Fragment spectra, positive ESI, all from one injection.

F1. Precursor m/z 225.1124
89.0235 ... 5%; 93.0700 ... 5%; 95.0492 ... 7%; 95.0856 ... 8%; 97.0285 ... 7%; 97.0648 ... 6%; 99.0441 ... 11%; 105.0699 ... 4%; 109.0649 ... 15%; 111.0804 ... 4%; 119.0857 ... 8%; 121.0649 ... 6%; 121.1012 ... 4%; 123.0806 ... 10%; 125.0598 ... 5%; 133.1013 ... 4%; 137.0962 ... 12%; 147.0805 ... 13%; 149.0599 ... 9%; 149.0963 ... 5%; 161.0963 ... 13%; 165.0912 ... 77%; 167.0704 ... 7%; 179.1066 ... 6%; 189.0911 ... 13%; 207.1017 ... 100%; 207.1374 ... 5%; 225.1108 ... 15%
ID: Likely formula C12H16O4 ([M+H]+, ion C12H17O4+). Confidence 0.86. RT = 3.5 min

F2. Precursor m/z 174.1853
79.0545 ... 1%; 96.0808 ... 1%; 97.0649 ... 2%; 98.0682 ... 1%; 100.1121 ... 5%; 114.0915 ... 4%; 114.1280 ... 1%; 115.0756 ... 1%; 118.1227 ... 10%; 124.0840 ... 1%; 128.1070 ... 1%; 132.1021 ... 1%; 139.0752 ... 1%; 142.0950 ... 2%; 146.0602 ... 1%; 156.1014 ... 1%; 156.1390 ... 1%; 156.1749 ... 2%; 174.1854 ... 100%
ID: Likely formula C10H23NO ([M+H]+, ion C10H24NO+). Likely class: Organonitrogen compounds. Confidence 0.92. RT = 3.4 min.
Chance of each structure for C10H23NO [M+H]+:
- 0.35 2-(dibutylamino)ethanol, CCCCN(CCO)CCCC
- 0.65 not listed

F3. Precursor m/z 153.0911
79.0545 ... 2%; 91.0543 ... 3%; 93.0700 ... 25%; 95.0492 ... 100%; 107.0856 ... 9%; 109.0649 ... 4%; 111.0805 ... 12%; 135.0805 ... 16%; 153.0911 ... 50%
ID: Composition C9H13O2+; not identified further. Confidence 1.00. RT = 3.4 min

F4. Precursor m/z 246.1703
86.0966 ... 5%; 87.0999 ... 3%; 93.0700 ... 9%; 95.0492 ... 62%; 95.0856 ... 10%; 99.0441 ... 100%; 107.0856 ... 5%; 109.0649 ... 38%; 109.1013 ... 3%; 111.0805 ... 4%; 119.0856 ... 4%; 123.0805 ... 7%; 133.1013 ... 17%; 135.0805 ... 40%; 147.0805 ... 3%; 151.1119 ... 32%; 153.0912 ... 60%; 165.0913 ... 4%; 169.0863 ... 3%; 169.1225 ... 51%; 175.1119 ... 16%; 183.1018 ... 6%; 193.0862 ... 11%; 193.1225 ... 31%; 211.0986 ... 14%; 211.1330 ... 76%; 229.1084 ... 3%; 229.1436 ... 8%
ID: Composition C12H24NO4+; not identified further. Confidence 1.00. RT = 3.5 min

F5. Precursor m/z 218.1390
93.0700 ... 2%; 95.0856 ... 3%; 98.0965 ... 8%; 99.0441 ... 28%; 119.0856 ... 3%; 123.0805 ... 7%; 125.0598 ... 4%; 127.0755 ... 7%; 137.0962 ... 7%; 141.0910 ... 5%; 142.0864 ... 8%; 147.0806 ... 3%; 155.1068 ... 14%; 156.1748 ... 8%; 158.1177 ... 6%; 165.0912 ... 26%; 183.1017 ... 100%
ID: Likely formula C10H16O4 ([M+NH4]+, ion C10H20NO4+). Confidence 0.97. RT = 3.5 min.
Chance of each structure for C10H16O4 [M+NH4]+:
- 0.22 6,9-dioxo-decanoic acid, CC(=O)CCC(=O)CCCCC(=O)O
- 0.78 not listed

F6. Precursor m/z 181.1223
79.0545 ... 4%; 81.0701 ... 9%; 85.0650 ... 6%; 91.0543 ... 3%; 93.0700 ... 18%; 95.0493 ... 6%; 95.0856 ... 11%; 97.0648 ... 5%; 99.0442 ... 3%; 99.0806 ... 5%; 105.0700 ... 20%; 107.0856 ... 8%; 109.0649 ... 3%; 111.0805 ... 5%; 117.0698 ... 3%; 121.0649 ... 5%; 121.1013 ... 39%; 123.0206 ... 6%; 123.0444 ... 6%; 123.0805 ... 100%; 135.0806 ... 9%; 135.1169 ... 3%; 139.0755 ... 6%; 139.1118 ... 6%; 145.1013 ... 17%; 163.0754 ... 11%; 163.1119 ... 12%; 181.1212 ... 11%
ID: Composition C11H17O2+; not identified further. Confidence 1.00. RT = 3.4 min

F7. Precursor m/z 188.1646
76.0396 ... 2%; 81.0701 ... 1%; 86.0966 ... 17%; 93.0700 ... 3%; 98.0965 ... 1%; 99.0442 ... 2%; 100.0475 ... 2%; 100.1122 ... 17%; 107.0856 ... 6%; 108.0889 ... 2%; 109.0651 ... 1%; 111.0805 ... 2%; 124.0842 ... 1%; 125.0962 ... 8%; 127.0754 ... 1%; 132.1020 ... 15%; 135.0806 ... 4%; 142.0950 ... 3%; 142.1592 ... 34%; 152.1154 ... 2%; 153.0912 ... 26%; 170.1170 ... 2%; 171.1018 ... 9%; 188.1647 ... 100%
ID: Likely formula C10H21NO2 ([M+H]+, ion C10H22NO2+). Likely class: Carboxylic acids and derivatives. Confidence 0.96. RT = 3.5 min.
Chance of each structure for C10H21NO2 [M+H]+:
- 0.36 2-(dibutylamino)acetic acid, CCCCN(CCCC)CC(=O)O
- 0.64 not listed

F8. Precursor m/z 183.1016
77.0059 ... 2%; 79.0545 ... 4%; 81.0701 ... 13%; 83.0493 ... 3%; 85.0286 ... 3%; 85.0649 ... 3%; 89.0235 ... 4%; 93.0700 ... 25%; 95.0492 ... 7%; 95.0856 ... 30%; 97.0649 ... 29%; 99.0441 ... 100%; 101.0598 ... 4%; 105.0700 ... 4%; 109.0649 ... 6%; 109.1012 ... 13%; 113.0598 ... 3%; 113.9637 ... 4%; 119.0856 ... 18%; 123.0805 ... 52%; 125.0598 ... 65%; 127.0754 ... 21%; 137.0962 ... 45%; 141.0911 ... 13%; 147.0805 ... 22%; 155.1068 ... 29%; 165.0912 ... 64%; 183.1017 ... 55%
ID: Composition C10H15O3+; not identified further. Confidence 1.00. RT = 3.5 min

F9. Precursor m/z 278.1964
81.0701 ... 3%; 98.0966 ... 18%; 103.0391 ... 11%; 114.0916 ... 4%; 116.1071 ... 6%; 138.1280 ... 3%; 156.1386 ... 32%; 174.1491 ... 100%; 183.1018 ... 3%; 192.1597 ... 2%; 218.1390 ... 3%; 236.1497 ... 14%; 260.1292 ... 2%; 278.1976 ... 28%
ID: Composition C13H28NO5+; not identified further. Likely class: Carboxylic acids and derivatives. Confidence 0.97. RT = 3.5 min

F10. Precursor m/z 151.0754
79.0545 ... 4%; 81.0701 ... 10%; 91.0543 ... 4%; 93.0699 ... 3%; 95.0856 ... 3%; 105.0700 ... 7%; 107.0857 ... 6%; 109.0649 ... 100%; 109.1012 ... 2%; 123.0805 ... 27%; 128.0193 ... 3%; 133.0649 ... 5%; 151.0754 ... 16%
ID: Composition C9H11O2+; not identified further. Confidence 1.00. RT = 3.5 min

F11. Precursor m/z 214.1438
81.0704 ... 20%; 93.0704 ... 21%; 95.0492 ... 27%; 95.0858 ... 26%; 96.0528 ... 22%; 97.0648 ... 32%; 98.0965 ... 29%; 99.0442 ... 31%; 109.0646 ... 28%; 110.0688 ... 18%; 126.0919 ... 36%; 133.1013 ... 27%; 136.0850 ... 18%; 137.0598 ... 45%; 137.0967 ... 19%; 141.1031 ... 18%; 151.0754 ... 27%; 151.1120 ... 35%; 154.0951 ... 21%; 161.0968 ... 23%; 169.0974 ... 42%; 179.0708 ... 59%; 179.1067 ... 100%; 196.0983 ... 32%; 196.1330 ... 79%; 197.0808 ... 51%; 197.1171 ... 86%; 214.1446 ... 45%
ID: Composition C11H20NO3+; not identified further. Confidence 1.00. RT = 3.5 min

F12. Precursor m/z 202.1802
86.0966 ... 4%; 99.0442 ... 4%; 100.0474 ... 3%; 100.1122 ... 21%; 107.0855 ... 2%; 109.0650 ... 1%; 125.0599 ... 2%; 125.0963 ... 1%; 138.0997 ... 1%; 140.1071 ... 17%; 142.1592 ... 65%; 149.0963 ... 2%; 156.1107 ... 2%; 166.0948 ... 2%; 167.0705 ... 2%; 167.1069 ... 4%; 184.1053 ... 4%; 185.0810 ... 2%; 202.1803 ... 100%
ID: Likely formula C11H23NO2 ([M+H]+, ion C11H24NO2+). Confidence 0.97. RT = 3.5 min

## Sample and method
Source given for the study: environmental samples
MS platform: Q Exactive
Study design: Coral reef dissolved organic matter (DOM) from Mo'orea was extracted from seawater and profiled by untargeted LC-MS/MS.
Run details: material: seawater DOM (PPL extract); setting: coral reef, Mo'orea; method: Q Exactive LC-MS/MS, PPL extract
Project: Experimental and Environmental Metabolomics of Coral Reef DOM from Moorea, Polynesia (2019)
